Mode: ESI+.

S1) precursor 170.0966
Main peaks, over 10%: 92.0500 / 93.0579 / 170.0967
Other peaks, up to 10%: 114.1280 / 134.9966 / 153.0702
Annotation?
The ion is C12H12N+. Likely class: Benzene and substituted derivatives. RT = 13.0 min.
Assigned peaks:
m/z 170.0967 C12H12N+ precursor
m/z 153.0702 C12H9+ loss of NH3
m/z 93.0579 C6H7N+•
m/z 92.0500 C6H6N+ loss of C6H6

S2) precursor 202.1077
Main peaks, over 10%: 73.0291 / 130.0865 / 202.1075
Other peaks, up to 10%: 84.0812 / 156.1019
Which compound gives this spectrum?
The ion is C9H16NO4+. Likely class: Carboxylic acids and derivatives. RT = 13.0 min.
Assigned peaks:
m/z 202.1075 C9H16NO4+ precursor
m/z 130.0865 C6H12NO2+ loss of C3H4O2
m/z 73.0291 C3H5O2+ loss of C6H11NO2

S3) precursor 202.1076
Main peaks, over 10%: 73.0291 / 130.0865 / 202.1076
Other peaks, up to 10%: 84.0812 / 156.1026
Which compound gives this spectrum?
The ion is C9H16NO4+. Likely class: Carboxylic acids and derivatives. RT = 13.1 min.
Assigned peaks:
m/z 202.1076 C9H16NO4+ precursor
m/z 130.0865 C6H12NO2+ loss of C3H4O2
m/z 73.0291 C3H5O2+ loss of C6H11NO2

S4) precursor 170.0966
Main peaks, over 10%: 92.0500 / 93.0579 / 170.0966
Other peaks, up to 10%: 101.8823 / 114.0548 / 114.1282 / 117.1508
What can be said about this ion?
The ion is C12H12N+. Likely class: Benzene and substituted derivatives. RT = 13.1 min.
Assigned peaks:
m/z 170.0966 C12H12N+ precursor
m/z 93.0579 C6H7N+•
m/z 92.0500 C6H6N+ loss of C6H6

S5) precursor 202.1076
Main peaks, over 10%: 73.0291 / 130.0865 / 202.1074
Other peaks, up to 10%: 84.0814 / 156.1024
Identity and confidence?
The ion is C9H16NO4+. Likely class: Carboxylic acids and derivatives. RT = 13.1 min.
Assigned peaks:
m/z 202.1074 C9H16NO4+ precursor
m/z 130.0865 C6H12NO2+ loss of C3H4O2
m/z 73.0291 C3H5O2+ loss of C6H11NO2

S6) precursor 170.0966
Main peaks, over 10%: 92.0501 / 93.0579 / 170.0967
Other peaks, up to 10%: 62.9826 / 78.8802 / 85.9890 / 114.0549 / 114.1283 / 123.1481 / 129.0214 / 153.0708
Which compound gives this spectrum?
The ion is C12H12N+. Likely class: Benzene and substituted derivatives. RT = 13.2 min.
Assigned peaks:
m/z 170.0967 C12H12N+ precursor
m/z 153.0708 C12H9+ loss of NH3
m/z 93.0579 C6H7N+•
m/z 92.0501 C6H6N+ loss of C6H6

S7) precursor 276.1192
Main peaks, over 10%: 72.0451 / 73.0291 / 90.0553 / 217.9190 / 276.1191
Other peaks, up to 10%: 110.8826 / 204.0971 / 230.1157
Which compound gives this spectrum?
The ion is C10H18N3O6+. RT = 13.2 min.
Assigned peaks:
m/z 276.1191 C10H18N3O6+ precursor
m/z 90.0553 C3H8NO2+ loss of C7H10N2O4
m/z 73.0291 C3H5O2+
m/z 72.0451 C3H6NO+

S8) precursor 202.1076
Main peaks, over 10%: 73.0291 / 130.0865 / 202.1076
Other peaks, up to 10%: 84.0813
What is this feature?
The ion is C9H16NO4+. Likely class: Carboxylic acids and derivatives. RT = 13.2 min.
Assigned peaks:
m/z 202.1076 C9H16NO4+ precursor
m/z 130.0865 C6H12NO2+ loss of C3H4O2
m/z 73.0291 C3H5O2+ loss of C6H11NO2

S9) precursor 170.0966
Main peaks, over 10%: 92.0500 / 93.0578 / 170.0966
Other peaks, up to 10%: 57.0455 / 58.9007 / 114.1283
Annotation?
The ion is C12H12N+. Likely class: Benzene and substituted derivatives. RT = 13.2 min.
Assigned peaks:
m/z 170.0966 C12H12N+ precursor
m/z 93.0578 C6H7N+•
m/z 92.0500 C6H6N+ loss of C6H6

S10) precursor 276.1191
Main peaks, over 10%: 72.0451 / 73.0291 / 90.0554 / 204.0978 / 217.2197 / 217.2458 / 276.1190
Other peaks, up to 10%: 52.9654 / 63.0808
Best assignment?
The ion is C10H18N3O6+. RT = 13.3 min.
Assigned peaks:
m/z 276.1190 C10H18N3O6+ precursor
m/z 204.0978 C7H14N3O4+ loss of C3H4O2
m/z 90.0554 C3H8NO2+ loss of C7H10N2O4
m/z 73.0291 C3H5O2+
m/z 72.0451 C3H6NO+

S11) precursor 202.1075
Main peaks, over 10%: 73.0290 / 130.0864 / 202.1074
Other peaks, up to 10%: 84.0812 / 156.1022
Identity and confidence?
The ion is C9H16NO4+. Likely class: Carboxylic acids and derivatives. RT = 13.3 min.
Assigned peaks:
m/z 202.1074 C9H16NO4+ precursor
m/z 130.0864 C6H12NO2+ loss of C3H4O2
m/z 73.0290 C3H5O2+ loss of C6H11NO2

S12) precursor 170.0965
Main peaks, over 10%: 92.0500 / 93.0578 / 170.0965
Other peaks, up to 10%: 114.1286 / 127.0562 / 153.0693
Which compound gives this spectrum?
The ion is C12H12N+. Likely class: Benzene and substituted derivatives. RT = 13.3 min.
Assigned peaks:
m/z 170.0965 C12H12N+ precursor
m/z 93.0578 C6H7N+•
m/z 92.0500 C6H6N+ loss of C6H6

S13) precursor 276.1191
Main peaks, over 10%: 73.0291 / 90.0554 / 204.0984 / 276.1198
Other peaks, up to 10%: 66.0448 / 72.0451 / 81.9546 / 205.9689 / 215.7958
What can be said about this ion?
The ion is C10H18N3O6+. RT = 13.4 min.
Assigned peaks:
m/z 276.1198 C10H18N3O6+ precursor
m/z 204.0984 C7H14N3O4+ loss of C3H4O2
m/z 90.0554 C3H8NO2+ loss of C7H10N2O4
m/z 73.0291 C3H5O2+
m/z 72.0451 C3H6NO+

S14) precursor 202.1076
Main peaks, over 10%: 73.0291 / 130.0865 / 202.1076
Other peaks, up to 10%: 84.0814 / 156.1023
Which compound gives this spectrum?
The ion is C9H16NO4+. Likely class: Carboxylic acids and derivatives. RT = 13.4 min.
Assigned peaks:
m/z 202.1076 C9H16NO4+ precursor
m/z 130.0865 C6H12NO2+ loss of C3H4O2
m/z 73.0291 C3H5O2+ loss of C6H11NO2

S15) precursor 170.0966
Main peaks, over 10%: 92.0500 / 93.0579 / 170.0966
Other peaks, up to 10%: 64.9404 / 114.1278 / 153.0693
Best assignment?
The ion is C12H12N+. Likely class: Benzene and substituted derivatives. RT = 13.4 min.
Assigned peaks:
m/z 170.0966 C12H12N+ precursor
m/z 93.0579 C6H7N+•
m/z 92.0500 C6H6N+ loss of C6H6

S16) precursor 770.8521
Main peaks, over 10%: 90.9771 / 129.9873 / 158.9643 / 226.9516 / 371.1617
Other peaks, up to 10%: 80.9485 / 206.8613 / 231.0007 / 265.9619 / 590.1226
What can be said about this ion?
Not annotated. RT = 13.5 min

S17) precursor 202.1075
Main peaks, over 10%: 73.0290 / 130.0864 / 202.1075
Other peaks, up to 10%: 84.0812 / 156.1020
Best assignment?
The ion is C9H16NO4+. Likely class: Carboxylic acids and derivatives. RT = 13.5 min.
Assigned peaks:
m/z 202.1075 C9H16NO4+ precursor
m/z 130.0864 C6H12NO2+ loss of C3H4O2
m/z 73.0290 C3H5O2+ loss of C6H11NO2

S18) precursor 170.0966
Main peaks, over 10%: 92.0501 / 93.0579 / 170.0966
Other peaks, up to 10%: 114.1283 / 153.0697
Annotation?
The ion is C12H12N+. Likely class: Benzene and substituted derivatives. RT = 13.5 min.
Assigned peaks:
m/z 170.0966 C12H12N+ precursor
m/z 153.0697 C12H9+ loss of NH3
m/z 93.0579 C6H7N+•
m/z 92.0501 C6H6N+ loss of C6H6

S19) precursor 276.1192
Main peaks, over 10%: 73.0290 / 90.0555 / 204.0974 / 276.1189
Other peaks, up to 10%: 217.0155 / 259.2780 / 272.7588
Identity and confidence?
The ion is C10H18N3O6+. RT = 13.5 min.
Assigned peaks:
m/z 276.1189 C10H18N3O6+ precursor
m/z 90.0555 C3H8NO2+ loss of C7H10N2O4
m/z 73.0290 C3H5O2+

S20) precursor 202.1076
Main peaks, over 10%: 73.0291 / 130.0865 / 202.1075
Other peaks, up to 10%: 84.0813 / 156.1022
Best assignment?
The ion is C9H16NO4+. Likely class: Carboxylic acids and derivatives. RT = 13.6 min.
Assigned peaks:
m/z 202.1075 C9H16NO4+ precursor
m/z 130.0865 C6H12NO2+ loss of C3H4O2
m/z 73.0291 C3H5O2+ loss of C6H11NO2

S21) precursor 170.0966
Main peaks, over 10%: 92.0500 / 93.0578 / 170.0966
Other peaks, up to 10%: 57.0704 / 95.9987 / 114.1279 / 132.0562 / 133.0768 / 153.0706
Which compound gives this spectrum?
The ion is C12H12N+. Likely class: Benzene and substituted derivatives. RT = 13.6 min.
Assigned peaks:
m/z 170.0966 C12H12N+ precursor
m/z 153.0706 C12H9+ loss of NH3
m/z 93.0578 C6H7N+•
m/z 92.0500 C6H6N+ loss of C6H6

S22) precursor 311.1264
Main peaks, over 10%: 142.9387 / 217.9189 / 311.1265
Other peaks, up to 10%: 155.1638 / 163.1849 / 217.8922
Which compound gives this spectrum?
Not annotated. RT = 13.7 min

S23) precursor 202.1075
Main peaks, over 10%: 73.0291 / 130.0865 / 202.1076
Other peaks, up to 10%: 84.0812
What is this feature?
The ion is C9H16NO4+. Likely class: Carboxylic acids and derivatives. RT = 13.7 min.
Assigned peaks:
m/z 202.1076 C9H16NO4+ precursor
m/z 130.0865 C6H12NO2+ loss of C3H4O2
m/z 73.0291 C3H5O2+ loss of C6H11NO2

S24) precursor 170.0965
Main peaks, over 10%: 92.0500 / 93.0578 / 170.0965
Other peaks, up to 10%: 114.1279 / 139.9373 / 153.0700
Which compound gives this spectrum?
The ion is C12H12N+. Likely class: Benzene and substituted derivatives. RT = 13.7 min.
Assigned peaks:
m/z 170.0965 C12H12N+ precursor
m/z 153.0700 C12H9+ loss of NH3
m/z 93.0578 C6H7N+•
m/z 92.0500 C6H6N+ loss of C6H6

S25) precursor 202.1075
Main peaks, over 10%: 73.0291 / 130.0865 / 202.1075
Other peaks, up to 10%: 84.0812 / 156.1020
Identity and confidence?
The ion is C9H16NO4+. Likely class: Carboxylic acids and derivatives. RT = 13.8 min.
Assigned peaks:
m/z 202.1075 C9H16NO4+ precursor
m/z 130.0865 C6H12NO2+ loss of C3H4O2
m/z 73.0291 C3H5O2+ loss of C6H11NO2

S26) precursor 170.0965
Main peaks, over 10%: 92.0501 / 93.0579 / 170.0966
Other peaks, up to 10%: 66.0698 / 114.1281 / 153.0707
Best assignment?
The ion is C12H12N+. Likely class: Benzene and substituted derivatives. RT = 13.8 min.
Assigned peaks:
m/z 170.0966 C12H12N+ precursor
m/z 153.0707 C12H9+ loss of NH3
m/z 93.0579 C6H7N+•
m/z 92.0501 C6H6N+ loss of C6H6

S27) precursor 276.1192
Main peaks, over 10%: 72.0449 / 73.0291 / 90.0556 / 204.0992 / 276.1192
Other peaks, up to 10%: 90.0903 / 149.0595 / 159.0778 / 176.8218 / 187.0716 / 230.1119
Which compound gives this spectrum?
The ion is C10H18N3O6+. RT = 13.8 min.
Assigned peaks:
m/z 276.1192 C10H18N3O6+ precursor
m/z 204.0992 C7H14N3O4+ loss of C3H4O2
m/z 187.0716 C7H11N2O4+ loss of C3H7NO2
m/z 90.0556 C3H8NO2+ loss of C7H10N2O4
m/z 73.0291 C3H5O2+
m/z 72.0449 C3H6NO+

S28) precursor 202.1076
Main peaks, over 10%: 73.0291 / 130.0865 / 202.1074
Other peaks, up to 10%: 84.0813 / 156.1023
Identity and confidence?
The ion is C9H16NO4+. Likely class: Carboxylic acids and derivatives. RT = 13.9 min.
Assigned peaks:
m/z 202.1074 C9H16NO4+ precursor
m/z 130.0865 C6H12NO2+ loss of C3H4O2
m/z 84.0813 C5H10N+ loss of C4H6O4
m/z 73.0291 C3H5O2+ loss of C6H11NO2

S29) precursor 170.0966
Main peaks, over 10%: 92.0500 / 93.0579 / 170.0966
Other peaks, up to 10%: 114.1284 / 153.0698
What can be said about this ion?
The ion is C12H12N+. Likely class: Benzene and substituted derivatives. RT = 13.9 min.
Assigned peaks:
m/z 170.0966 C12H12N+ precursor
m/z 153.0698 C12H9+ loss of NH3
m/z 93.0579 C6H7N+•
m/z 92.0500 C6H6N+ loss of C6H6

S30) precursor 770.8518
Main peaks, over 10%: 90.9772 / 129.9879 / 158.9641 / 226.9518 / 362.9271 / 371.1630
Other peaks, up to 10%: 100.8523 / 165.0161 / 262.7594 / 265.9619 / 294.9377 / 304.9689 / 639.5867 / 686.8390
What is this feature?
Not annotated. RT = 13.9 min

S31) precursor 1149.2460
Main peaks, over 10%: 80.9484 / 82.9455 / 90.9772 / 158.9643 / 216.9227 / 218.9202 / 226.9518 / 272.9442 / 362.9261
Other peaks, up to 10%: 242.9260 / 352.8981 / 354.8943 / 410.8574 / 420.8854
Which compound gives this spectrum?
Unassigned. RT = 13.9 min

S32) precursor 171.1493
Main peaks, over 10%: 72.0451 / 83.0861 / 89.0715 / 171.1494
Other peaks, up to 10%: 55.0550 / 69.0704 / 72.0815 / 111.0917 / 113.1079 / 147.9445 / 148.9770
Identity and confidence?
Likely formula C9H18N2O ([M+H]+, ion C9H19N2O+). RT = 14.0 min.
Assigned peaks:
m/z 171.1494 C9H19N2O+ precursor
m/z 89.0715 C3H9N2O+ loss of C6H10
m/z 83.0861 C6H11+ loss of C3H8N2O
m/z 72.0451 C3H6NO+ loss of C6H13N
m/z 55.0550 C4H7+ loss of C5H12N2O
Chance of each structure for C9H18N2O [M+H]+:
0.14 3-Cyclohexyl-1,1-dimethylurea, CN(C)C(=O)NC1CCCCC1
0.86 not listed

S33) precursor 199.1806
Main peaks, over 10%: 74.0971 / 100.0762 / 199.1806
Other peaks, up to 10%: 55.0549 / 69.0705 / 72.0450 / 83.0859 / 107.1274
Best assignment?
Likely formula C11H22N2O ([M+H]+, ion C11H23N2O+). Likely class: Organic carbonic acids and derivatives. RT = 14.1 min.
Assigned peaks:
m/z 199.1806 C11H23N2O+ precursor
m/z 100.0762 C5H10NO+ loss of C6H13N
m/z 83.0859 C6H11+ loss of C5H12N2O
m/z 74.0971 C4H12N+ loss of C7H11NO
m/z 72.0450 C3H6NO+ loss of C8H17N
m/z 69.0705 C5H9+ loss of C6H14N2O
Chance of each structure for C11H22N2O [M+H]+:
0.20 3-cyclohexyl-1,1-diethylurea, CCN(CC)C(=O)NC1CCCCC1
0.80 not listed

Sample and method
Source given for the study: environmental samples
Instrument: Q Exactive HF
Preparation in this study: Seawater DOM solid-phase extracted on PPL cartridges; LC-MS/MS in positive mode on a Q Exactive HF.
Run details: extract: PPL solid-phase extraction; method: LC-MS/MS positive mode, Q Exactive HF; setting: ocean cast 43; material: seawater dissolved organic matter
Project: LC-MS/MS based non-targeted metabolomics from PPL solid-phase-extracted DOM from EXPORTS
